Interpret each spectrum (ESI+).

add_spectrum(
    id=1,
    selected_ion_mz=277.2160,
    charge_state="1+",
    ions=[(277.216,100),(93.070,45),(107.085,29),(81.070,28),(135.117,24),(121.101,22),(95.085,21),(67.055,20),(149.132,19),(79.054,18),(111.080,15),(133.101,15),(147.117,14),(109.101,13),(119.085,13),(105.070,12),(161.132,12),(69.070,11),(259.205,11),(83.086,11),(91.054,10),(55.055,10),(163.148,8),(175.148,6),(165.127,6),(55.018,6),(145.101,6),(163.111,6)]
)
Ion formula C18H29O2+; adduct and structure open. Retention 5.6 min.

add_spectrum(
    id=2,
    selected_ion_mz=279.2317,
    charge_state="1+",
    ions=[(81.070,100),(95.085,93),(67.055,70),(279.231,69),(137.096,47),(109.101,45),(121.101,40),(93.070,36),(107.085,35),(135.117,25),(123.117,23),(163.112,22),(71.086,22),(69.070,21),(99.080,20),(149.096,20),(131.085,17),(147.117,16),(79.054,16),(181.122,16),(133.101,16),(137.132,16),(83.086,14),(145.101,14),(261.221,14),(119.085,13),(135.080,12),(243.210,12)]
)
Ion formula C18H31O2+; adduct and structure open. Likely class: Fatty Acyls. Retention 5.5 min.

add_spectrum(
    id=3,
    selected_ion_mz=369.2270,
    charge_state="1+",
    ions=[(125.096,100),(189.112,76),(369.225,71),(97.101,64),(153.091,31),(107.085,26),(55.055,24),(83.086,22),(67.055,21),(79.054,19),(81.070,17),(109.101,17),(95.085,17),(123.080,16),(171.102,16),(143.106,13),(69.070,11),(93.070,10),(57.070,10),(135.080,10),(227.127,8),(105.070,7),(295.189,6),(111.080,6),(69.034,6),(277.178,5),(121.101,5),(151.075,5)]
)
Main product ions: 189.112 C9H17O4+, 125.096 C8H13O+, 97.101 C7H13+. Ion formula C20H33O6+; adduct and structure open. Retention 5.7 min.

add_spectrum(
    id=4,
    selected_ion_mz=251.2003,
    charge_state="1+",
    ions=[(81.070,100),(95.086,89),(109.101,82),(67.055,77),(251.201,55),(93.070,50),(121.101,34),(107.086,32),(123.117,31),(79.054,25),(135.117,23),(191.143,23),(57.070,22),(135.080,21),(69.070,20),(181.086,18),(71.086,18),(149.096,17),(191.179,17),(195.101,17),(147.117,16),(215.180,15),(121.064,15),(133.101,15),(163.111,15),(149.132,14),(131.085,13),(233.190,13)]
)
Fragments: 109.101 C8H13+, 95.086 C7H11+, 81.070 C6H9+. Ion formula C16H27O2+; adduct and structure open. Likely class: Fatty Acyls. Retention 5.7 min.

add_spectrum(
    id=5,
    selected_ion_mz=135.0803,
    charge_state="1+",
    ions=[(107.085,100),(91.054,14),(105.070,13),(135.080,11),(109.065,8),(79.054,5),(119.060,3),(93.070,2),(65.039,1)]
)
Ion formula C9H11O+; adduct and structure open. Likely class: Benzene and substituted derivatives. Retention 5.6 min.

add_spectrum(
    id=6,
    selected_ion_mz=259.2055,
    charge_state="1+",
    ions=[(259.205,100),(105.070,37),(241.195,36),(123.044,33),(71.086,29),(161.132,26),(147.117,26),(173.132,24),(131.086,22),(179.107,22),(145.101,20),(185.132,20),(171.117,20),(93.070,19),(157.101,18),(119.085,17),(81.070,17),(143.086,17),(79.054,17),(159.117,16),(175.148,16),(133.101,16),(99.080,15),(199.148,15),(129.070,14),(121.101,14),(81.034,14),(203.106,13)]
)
Ion formula C18H27O+; adduct and structure open. Retention 5.7 min.

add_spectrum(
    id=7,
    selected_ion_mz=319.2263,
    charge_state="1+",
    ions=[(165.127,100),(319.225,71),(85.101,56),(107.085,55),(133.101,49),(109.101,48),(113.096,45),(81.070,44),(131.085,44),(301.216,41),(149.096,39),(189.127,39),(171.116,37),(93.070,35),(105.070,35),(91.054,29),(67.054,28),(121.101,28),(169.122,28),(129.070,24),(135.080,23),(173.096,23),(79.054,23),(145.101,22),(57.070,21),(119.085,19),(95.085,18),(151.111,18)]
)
Ion formula C20H31O3+; adduct and structure open. Retention 5.8 min.

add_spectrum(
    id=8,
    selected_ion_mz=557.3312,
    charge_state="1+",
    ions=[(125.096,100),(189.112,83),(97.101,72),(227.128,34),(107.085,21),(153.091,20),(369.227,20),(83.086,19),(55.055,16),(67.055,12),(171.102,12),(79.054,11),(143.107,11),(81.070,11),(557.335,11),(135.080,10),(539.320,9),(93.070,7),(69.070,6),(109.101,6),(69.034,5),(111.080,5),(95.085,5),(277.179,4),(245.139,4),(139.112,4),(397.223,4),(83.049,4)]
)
Ion formula C29H49O10+; adduct and structure open. Retention 5.5 min.

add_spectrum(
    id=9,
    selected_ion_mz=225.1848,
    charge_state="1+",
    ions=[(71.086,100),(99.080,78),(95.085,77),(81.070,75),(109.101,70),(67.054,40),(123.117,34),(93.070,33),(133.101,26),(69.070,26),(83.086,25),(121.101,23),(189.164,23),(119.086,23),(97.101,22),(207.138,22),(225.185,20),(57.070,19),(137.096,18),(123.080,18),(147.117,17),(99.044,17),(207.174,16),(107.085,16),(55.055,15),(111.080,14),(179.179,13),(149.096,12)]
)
Fragment formulas: 99.080 C6H11O+, 95.085 C7H11+, 71.086 C5H11+. Ion formula C14H25O2+; adduct and structure open. Retention 5.7 min.

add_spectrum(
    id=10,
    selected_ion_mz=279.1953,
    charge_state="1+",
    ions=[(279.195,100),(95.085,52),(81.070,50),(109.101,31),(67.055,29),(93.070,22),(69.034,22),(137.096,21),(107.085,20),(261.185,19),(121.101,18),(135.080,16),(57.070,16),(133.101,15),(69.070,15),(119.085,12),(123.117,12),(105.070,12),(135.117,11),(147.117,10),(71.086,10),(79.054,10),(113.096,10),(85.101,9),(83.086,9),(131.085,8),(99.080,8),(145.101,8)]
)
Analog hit: FA 18:3;O | [M+H]+ | delta -16.0313 | -CH4. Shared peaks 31, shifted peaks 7. Formula C17H26O3, [M+H]+. The formula is firmer than the structure. Retention 5.6 min.

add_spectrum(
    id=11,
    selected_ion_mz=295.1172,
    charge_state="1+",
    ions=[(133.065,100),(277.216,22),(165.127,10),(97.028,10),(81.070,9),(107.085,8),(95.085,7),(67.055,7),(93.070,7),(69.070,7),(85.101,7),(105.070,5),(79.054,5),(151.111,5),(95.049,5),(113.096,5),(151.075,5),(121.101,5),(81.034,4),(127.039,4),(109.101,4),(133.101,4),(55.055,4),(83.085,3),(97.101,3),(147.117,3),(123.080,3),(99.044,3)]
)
Ion formula C15H19O6+; adduct and structure open. Retention 5.6 min.

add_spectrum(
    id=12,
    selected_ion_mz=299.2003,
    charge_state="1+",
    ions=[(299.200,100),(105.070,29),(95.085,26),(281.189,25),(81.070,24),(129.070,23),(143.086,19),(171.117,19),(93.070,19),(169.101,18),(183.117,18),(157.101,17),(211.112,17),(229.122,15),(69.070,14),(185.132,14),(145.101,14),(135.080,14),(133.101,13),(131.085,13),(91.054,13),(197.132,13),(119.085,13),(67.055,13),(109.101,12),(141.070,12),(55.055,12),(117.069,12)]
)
Ion formula C20H27O2+; adduct and structure open. Retention 5.7 min.
Candidates, with the chance of each: 15-deoxy-PGJ2, CCCCCC=CC=C1C(=O)C=CC1CC=CCCCC(=O)O as [M+H-H2O]+ 0.17; Prostaglandin J2, CCCCCC(O)C=CC1C(=O)C=CC1CC=CCCCC(=O)O as [M+H-2H2O]+ 0.05; something else 0.78

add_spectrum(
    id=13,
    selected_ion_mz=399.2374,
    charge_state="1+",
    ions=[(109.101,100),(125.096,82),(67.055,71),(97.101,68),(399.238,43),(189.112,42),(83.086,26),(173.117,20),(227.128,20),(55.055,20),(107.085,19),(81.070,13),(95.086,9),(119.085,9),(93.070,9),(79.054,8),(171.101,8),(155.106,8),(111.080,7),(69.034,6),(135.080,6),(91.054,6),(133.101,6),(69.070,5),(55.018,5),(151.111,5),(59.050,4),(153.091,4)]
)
Assigned ions: 125.096 C8H13O+, 109.101 C8H13+. Ion formula C21H35O7+; adduct and structure open. Retention 5.5 min.

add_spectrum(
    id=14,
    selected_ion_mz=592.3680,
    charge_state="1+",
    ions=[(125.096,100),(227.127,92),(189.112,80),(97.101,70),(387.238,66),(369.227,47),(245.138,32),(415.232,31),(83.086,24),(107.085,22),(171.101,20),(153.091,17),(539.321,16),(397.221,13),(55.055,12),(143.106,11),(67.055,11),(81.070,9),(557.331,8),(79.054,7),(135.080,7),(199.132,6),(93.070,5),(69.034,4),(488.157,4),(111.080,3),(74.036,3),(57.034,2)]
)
Likely formula C29H50O11 ([M+NH4]+, ion C29H54NO11+). Retention 5.5 min.

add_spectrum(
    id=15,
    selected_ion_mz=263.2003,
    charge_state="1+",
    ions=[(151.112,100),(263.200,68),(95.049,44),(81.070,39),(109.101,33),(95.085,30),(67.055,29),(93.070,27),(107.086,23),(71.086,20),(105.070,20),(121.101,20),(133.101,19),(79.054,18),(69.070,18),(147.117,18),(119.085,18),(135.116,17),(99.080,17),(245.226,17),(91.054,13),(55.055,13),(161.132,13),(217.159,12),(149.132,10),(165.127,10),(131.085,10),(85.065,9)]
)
Ion formula C17H27O2+; adduct and structure open. Retention 5.7 min.

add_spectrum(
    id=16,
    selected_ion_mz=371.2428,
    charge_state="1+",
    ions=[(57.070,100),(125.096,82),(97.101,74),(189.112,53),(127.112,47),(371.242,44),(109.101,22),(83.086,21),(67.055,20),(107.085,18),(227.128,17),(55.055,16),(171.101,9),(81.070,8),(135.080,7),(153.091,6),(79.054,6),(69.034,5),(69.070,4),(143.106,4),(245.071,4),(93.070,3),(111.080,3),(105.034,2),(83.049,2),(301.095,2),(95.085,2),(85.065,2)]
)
Peaks explained: 125.096 C8H13O+, 97.101 C7H13+, 57.070 C4H9+. Best ion formula, uncertain: C20H35O6+. Retention 5.8 min.

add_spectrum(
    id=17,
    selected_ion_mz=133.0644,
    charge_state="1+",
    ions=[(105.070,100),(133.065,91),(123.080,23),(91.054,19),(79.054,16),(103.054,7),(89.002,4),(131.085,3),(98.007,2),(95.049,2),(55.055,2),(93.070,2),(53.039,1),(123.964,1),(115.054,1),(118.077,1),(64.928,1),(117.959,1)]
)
Ion formula C9H9O+; adduct and structure open. Likely class: Benzene and substituted derivatives. Retention 5.6 min.

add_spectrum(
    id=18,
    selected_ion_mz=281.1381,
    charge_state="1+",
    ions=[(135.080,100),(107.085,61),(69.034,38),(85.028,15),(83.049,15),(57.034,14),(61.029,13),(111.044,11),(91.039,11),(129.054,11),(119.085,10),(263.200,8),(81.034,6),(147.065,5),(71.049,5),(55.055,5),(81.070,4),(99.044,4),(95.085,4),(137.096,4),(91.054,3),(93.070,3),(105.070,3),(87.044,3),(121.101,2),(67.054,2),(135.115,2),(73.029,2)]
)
Ion formula C15H21O5+; adduct and structure open. Retention 5.6 min.
Candidates for C15H22O6 [M+H-H2O]+, with the chance of each: Cc1ccc(C2OC(CO)C(O)C(C(O)CO)O2)cc1C 0.27; Cc1ccc(C2OCC(O)C(C(O)C(O)CO)O2)cc1C 0.09; Cc1ccc(C2OCC(O)C(C(O)C(O)CO)O2)c(C)c1 0.07; something else 0.57

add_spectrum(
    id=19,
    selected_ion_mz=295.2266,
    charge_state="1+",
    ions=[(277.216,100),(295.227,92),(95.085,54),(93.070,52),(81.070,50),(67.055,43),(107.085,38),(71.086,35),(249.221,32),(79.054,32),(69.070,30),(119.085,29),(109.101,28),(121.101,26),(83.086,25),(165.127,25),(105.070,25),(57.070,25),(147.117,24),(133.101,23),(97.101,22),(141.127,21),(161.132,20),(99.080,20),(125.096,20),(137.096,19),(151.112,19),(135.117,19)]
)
Peaks explained: 277.216 C18H29O2+, 107.085 C8H11+, 95.085 C7H11+, 93.070 C7H9+, 81.070 C6H9+, 67.055 C5H7+. Ion formula C18H31O3+; adduct and structure open. Retention 5.8 min.

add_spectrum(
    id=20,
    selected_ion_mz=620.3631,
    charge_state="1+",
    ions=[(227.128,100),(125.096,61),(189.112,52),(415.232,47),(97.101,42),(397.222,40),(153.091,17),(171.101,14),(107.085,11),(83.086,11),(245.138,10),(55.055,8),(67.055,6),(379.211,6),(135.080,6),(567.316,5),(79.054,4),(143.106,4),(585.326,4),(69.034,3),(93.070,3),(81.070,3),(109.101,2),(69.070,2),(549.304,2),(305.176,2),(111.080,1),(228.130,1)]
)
Best ion formula, uncertain: C30H54NO12+. Retention 5.6 min.

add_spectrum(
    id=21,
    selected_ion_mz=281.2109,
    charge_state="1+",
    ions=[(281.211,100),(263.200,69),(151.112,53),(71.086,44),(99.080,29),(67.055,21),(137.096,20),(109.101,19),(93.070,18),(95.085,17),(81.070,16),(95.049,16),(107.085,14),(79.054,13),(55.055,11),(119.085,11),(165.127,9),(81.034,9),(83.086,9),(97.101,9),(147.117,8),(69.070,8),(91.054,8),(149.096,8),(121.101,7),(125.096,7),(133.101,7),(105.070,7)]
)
Main product ions: 263.200 C17H27O2+, 151.112 C10H15O+, 71.086 C5H11+. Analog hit: FA 18:3;O2 | [M+H-H2O]+ | delta -12.0000 | -C. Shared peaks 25, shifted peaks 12. That gives C17H29O3+. Treat the relationship as a lead only. Retention 5.6 min.

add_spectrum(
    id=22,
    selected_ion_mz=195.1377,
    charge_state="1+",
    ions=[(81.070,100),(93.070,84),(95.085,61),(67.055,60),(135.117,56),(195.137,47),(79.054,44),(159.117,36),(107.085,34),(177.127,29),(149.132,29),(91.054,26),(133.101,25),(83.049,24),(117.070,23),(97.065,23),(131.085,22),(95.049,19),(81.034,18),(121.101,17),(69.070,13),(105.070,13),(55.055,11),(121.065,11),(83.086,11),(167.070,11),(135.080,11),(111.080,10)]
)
Ion formula C12H19O2+; adduct and structure open. Retention 5.6 min.

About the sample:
Source given for the study: environmental samples
Instrument: Q Exactive
Sample: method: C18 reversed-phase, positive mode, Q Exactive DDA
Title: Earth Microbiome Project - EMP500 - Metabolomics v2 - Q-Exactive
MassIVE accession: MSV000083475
